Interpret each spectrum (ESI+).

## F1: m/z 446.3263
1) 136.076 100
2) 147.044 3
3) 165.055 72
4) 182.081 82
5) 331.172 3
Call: The ion is C27H44NO4+. Likely class: Carboxylic acids and derivatives. It comes off at 486 s.
Peak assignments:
  182.081 C9H12NO3+
  165.055 C9H9O3+
  136.076 C8H10NO+

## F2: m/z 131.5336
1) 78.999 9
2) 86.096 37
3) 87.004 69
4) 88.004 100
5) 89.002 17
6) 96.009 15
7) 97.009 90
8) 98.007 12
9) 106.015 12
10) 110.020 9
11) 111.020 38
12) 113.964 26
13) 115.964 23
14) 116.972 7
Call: Unassigned. It comes off at 510 s.

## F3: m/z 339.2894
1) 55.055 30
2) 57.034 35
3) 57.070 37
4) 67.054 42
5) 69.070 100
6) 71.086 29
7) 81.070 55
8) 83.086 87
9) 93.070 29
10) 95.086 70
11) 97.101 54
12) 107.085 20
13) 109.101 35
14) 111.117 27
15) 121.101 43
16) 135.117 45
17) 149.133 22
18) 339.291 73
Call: C21H39O3+; most likely C21H40O4 as [M+H-H2O]+. No structure assigned. Likely class: Glycerolipids. It comes off at 513 s.
Peak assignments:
  339.291 C21H39O3+ (precursor)
  149.133 C11H17+
  135.117 C10H15+
  121.101 C9H13+
  111.117 C8H15+
  109.101 C8H13+
  107.085 C8H11+
  97.101 C7H13+
  95.086 C7H11+
  93.070 C7H9+
  83.086 C6H11+
  81.070 C6H9+
  71.086 C5H11+
  69.070 C5H9+
  67.054 C5H7+
  57.070 C4H9+
  57.034 C3H5O+
  55.055 C4H7+

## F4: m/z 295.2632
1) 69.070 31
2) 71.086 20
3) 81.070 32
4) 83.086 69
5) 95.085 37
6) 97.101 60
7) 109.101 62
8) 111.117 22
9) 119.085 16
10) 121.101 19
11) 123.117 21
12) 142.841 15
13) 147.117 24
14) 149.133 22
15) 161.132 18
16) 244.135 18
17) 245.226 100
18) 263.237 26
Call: The ion is C19H35O2+. Likely class: Fatty Acyls. It comes off at 497 s.
Peak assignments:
  263.237 C18H31O+
  245.226 C18H29+
  161.132 C12H17+
  149.133 C11H17+
  147.117 C11H15+
  123.117 C9H15+
  121.101 C9H13+
  119.085 C9H11+
  111.117 C8H15+
  109.101 C8H13+
  97.101 C7H13+
  95.085 C7H11+
  83.086 C6H11+
  81.070 C6H9+
  71.086 C5H11+
  69.070 C5H9+

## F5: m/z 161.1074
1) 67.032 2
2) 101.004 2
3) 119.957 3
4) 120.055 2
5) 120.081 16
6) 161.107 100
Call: The ion is C10H13N2+. It comes off at 497 s.
Peak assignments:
  161.107 C10H13N2+ (precursor)
  120.081 C8H10N+

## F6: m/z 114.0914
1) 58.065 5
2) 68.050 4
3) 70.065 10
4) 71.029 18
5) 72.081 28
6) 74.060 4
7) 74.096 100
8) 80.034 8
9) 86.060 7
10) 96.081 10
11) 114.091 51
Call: The ion is C6H12NO+. It comes off at 484 s.
Peak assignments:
  114.091 C6H12NO+ (precursor)
  96.081 C6H10N+
  86.060 C4H8NO+
  72.081 C4H10N+
  70.065 C4H8N+
  68.050 C4H6N+
  58.065 C3H8N+

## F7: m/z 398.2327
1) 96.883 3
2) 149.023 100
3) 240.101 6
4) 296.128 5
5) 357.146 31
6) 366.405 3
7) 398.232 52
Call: The ion is C24H32NO4+. Likely class: Benzene and substituted derivatives. It comes off at 502 s.
Peak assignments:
  398.232 C24H32NO4+ (precursor)
  296.128 C18H18NO3+
  149.023 C8H5O3+

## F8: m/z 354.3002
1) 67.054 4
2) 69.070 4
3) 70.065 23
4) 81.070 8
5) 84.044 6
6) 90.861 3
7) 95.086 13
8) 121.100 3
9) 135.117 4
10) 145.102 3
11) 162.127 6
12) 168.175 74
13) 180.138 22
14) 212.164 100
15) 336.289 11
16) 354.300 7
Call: The ion is C21H40NO3+. It comes off at 598 s.
Peak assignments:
  354.300 C21H40NO3+ (precursor)
  336.289 C21H38NO2+
  212.164 C12H22NO2+
  180.138 C11H18NO+
  168.175 C11H22N+
  162.127 C11H16N+
  135.117 C10H15+
  95.086 C7H11+
  84.044 C4H6NO+
  81.070 C6H9+
  70.065 C4H8N+
  67.054 C5H7+

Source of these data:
Study organism: Mammalia
MS platform: Q Exactive
Preparation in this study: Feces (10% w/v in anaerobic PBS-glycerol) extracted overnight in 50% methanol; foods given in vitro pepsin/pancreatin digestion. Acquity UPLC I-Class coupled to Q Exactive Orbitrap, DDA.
Sample: extract: 50% methanol; material: in vitro digested food; method: LC-MS/MS, Q Exactive, DDA
Dataset: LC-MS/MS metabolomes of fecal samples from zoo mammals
Tags: Feces
MassIVE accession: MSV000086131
